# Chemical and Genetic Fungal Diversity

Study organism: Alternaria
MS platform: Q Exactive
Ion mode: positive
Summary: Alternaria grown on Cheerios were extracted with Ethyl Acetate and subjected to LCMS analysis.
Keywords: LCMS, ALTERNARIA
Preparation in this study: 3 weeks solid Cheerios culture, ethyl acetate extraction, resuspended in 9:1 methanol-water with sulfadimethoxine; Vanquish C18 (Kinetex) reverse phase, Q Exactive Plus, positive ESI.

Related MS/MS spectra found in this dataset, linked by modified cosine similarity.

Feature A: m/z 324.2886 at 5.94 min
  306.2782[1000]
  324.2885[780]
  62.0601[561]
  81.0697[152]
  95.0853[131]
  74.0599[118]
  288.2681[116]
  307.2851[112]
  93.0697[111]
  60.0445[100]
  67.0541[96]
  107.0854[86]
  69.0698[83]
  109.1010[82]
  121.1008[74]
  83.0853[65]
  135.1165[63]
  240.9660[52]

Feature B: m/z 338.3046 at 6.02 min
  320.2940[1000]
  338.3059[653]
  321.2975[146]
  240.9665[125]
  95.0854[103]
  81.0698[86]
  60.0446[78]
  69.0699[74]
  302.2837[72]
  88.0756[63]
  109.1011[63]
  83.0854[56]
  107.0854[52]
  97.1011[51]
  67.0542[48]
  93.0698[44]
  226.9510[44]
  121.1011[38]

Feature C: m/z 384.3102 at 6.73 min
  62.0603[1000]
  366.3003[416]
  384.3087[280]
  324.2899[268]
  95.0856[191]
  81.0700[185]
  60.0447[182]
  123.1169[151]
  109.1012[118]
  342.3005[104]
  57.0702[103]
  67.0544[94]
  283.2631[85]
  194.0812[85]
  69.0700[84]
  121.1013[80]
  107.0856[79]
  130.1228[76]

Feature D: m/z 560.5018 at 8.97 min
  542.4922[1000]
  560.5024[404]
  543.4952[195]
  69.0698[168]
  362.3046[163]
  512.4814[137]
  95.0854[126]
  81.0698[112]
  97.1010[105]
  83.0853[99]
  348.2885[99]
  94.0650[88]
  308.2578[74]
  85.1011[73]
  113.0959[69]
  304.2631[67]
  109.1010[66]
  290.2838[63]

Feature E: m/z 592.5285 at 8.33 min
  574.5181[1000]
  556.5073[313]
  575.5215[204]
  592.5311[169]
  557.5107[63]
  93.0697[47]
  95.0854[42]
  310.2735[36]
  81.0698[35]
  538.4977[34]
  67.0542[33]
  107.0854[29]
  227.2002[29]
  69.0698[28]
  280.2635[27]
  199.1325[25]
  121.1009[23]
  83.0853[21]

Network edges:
B vs A: delta m/z 14.0160, +CH2
C vs A: delta m/z 60.0216, +C2H4O2
D vs B: delta m/z 222.1973, +C15H26O
E vs B: delta m/z 254.2239, +C16H30O2

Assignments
A: NAE 18:2, C20H37NO2, [M+H]+; N-acylethanolamine by its class-specific fragments.
B: Composition C21H40NO2+; not identified further.
C: Best ion formula, uncertain: C22H42NO4+. Confidence 0.78.
D: Best ion formula, uncertain: C36H66NO3+. Confidence 0.83.
E: C37H70NO4+; most likely C37H69NO4 as [M+H]+. No structure assigned. Confidence 0.83.
